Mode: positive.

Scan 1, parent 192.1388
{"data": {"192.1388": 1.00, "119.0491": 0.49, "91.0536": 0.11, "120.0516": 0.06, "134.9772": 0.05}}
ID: Composition C12H18NO+; not identified further. Class: Benzene and substituted derivatives. Confidence 1.00. Retention time: 194 s.
Peak assignments: 91.0536: C7H7+; 119.0491: C8H7O+ (loss of C4H11N); 192.1388: C12H18NO+ precursor

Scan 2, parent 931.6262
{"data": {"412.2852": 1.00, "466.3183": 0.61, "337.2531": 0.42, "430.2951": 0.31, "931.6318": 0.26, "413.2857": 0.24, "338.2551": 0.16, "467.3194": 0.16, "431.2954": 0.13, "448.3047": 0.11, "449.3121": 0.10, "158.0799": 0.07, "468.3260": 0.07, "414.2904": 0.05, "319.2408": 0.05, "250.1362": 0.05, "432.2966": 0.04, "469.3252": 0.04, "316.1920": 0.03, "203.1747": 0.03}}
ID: Composition C52H87N2O12+; not identified further. Class: Steroids and steroid derivatives. Confidence 1.00. Retention time: 183 s.
Peak assignments: 319.2408: C24H31+; 337.2531: C24H33O+; 412.2852: C26H38NO3+; 430.2951: C26H40NO4+; 431.2954: C30H39O2+; 448.3047: C26H42NO5+; 449.3121: C23H45O8+; 468.3260: C33H42NO+; 931.6318: C52H87N2O12+ precursor

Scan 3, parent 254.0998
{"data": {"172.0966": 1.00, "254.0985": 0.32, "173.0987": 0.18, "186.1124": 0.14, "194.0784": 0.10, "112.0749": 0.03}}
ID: Ion C10H17NNaO5+, likely [M+Na]+ of C10H17NO5; structure open. Class: Carboxylic acids and derivatives. Confidence 0.91. Retention time: 746 s.
Peak assignments: 172.0966: C8H14NO3+ (loss of C2H3NaO2); 186.1124: C9H16NO3+ (loss of CHNaO2); 194.0784: C8H13NNaO3+ (loss of C2H4O2); 254.0985: C10H17NNaO5+ precursor
Ranked candidates for C10H17NO5 [M+Na]+: 2-[acetyl(2-acetyloxyethyl)amino]ethyl acetate, CC(=O)OCCN(CCOC(C)=O)C(C)=O: 42%; (2-acetamido-3-acetyloxybutyl) acetate, CC(=O)NC(COC(C)=O)C(C)OC(C)=O: 4%; CC(=O)OCC(COC(C)=O)N(C)C(C)=O (in silico): 3%; something else: 51%

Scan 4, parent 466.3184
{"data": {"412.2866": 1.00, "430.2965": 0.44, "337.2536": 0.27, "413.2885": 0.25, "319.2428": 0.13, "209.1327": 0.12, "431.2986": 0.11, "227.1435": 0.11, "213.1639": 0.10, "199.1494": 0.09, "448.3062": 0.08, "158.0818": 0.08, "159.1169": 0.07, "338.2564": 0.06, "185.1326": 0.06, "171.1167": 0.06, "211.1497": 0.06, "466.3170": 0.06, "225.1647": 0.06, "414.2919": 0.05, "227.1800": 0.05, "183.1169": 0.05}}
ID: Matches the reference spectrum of glycocholic acid. Formula C26H43NO6, ion [M+H]+, structure CC(CCC(O)=NCC(=O)O)C1CCC2C3C(O)CC4CC(O)CCC4(C)C3CC(O)C12C. Retention time: 183 s.
Peak assignments: 158.0818: C7H12NO3+; 159.1169: C12H15+; 171.1167: C13H15+; 183.1169: C14H15+; 185.1326: C14H17+; 199.1494: C15H19+; 209.1327: C16H17+; 213.1639: C16H21+; 225.1647: C17H21+; 227.1435: C16H19O+; 227.1800: C17H23+; 319.2428: C24H31+; 337.2536: C24H33O+; 412.2866: C26H38NO3+ (loss of 3 H2O); 430.2965: C26H40NO4+ (loss of 2 H2O); 448.3062: C26H42NO5+ (loss of H2O); 466.3170: C26H44NO6+ precursor

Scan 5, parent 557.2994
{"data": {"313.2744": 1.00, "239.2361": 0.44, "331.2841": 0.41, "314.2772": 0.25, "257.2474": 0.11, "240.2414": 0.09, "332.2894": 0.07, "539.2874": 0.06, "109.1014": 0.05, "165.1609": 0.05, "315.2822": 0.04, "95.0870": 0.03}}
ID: Ion C25H49O11S+, likely [M+H]+ of C25H48O11S; structure open. Class: Glycerolipids. Confidence 0.99. Retention time: 288 s.
Peak assignments: 109.1014: C8H13+; 239.2361: C16H31O+; 257.2474: C16H33O2+; 313.2744: C19H37O3+; 331.2841: C19H39O4+; 539.2874: C25H47O10S+ (loss of H2O)

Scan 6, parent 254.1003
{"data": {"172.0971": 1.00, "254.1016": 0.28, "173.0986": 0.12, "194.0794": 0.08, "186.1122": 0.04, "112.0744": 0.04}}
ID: Ion C10H17NNaO5+, likely [M+Na]+ of C10H17NO5; structure open. Class: Carboxylic acids and derivatives. Confidence 0.91. Retention time: 653 s.
Peak assignments: 172.0971: C8H14NO3+ (loss of C2H3NaO2); 186.1122: C9H16NO3+ (loss of CHNaO2); 194.0794: C8H13NNaO3+ (loss of C2H4O2); 254.1016: C10H17NNaO5+ precursor
Ranked candidates for C10H17NO5 [M+Na]+: 2-[acetyl(2-acetyloxyethyl)amino]ethyl acetate, CC(=O)OCCN(CCOC(C)=O)C(C)=O: 42%; (2-acetamido-3-acetyloxybutyl) acetate, CC(=O)NC(COC(C)=O)C(C)OC(C)=O: 4%; CC(=O)OCC(COC(C)=O)N(C)C(C)=O (in silico): 3%; something else: 51%

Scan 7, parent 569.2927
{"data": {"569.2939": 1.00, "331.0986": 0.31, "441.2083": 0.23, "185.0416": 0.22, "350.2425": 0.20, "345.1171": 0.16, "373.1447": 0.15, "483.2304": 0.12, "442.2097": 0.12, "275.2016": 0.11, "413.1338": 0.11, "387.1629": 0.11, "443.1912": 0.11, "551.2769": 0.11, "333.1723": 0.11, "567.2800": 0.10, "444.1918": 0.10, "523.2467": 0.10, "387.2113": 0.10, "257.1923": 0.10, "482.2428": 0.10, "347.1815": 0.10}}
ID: Ion C27H46NaO11+, likely [M+Na]+ of C27H46O11; structure open. This ion alone may not settle the call. Confidence 0.92. Retention time: 198 s.
Peak assignments: 185.0416: C6H10NaO5+; 275.2016: C18H27O2+; 331.0986: C12H20NaO9+; 347.1815: C18H28NaO5+; 373.1447: C15H26NaO9+; 387.2113: C21H32NaO5+; 441.2083: C20H34NaO9+; 569.2939: C27H46NaO11+ precursor

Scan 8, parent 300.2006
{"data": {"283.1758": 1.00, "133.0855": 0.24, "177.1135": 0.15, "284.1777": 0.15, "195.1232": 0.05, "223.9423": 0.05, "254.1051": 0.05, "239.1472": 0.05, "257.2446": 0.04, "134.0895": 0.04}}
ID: C12H26O7, seen as [M+NH4]+; assigned to Hexaethylene glycol, OCCOCCOCCOCCOCCOCCO. Class: Organooxygen compounds. Confidence 0.95. Retention time: 68 s.
Peak assignments: 133.0855: C6H13O3+; 195.1232: C8H19O5+; 239.1472: C10H23O6+ (loss of C2H7NO); 283.1758: C12H27O7+ (loss of NH3)
Ranked candidates for C12H26O7 [M+NH4]+: Hexaethylene glycol, OCCOCCOCCOCCOCCOCCO: 95%; something else: 5%

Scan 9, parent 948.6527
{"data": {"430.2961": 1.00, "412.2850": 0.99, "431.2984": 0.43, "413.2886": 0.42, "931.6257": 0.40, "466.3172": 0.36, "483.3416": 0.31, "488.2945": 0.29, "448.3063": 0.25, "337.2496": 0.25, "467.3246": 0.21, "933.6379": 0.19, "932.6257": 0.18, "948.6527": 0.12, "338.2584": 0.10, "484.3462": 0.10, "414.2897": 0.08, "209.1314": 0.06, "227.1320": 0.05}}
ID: Composition C52H90N3O12+; not identified further. This ion alone may not settle the call. Confidence 0.92. Retention time: 183 s.
Peak assignments: 209.1314: C16H17+; 337.2496: C19H33N2O3+; 338.2584: C22H32N3+; 412.2850: C26H38NO3+; 430.2961: C26H40NO4+; 448.3063: C26H42NO5+; 466.3172: C26H44NO6+; 467.3246: C29H43N2O3+; 483.3416: C26H47N2O6+; 931.6257: C52H87N2O12+ (loss of NH3); 932.6257: C51H86N3O12+ (loss of CH4); 948.6527: C52H90N3O12+ precursor

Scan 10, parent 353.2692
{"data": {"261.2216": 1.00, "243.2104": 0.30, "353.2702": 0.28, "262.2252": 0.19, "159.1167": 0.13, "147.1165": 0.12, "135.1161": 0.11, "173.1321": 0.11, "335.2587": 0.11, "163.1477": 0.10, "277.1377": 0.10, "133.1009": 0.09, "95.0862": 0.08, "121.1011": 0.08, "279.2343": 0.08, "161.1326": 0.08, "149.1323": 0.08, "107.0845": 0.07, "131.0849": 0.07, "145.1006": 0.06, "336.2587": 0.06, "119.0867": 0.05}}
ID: Composition C21H37O4+; not identified further. Class: Fatty Acyls. Confidence 1.00. Retention time: 280 s.
Peak assignments: 95.0862: C7H11+; 107.0845: C8H11+; 121.1011: C9H13+; 131.0849: C10H11+; 133.1009: C10H13+; 135.1161: C10H15+; 145.1006: C11H13+; 147.1165: C11H15+; 149.1323: C11H17+; 159.1167: C12H15+; 161.1326: C12H17+; 163.1477: C12H19+; 173.1321: C13H17+; 243.2104: C18H27+; 261.2216: C18H29O+ (loss of C3H8O3); 335.2587: C21H35O3+ (loss of H2O); 353.2702: C21H37O4+ precursor

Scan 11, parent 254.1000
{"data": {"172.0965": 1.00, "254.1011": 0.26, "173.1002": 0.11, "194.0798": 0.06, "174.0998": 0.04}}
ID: Ion C10H17NNaO5+, likely [M+Na]+ of C10H17NO5; structure open. Class: Carboxylic acids and derivatives. Confidence 0.91. Retention time: 682 s.
Peak assignments: 172.0965: C8H14NO3+ (loss of C2H3NaO2); 194.0798: C8H13NNaO3+ (loss of C2H4O2); 254.1011: C10H17NNaO5+ precursor
Ranked candidates for C10H17NO5 [M+Na]+: 2-[acetyl(2-acetyloxyethyl)amino]ethyl acetate, CC(=O)OCCN(CCOC(C)=O)C(C)=O: 42%; (2-acetamido-3-acetyloxybutyl) acetate, CC(=O)NC(COC(C)=O)C(C)OC(C)=O: 4%; CC(=O)OCC(COC(C)=O)N(C)C(C)=O (in silico): 3%; something else: 51%

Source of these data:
Organism: Cyanobacteria
Acquired on: maXis
Study: Cyanobacteria Plate 32 33 34
Repository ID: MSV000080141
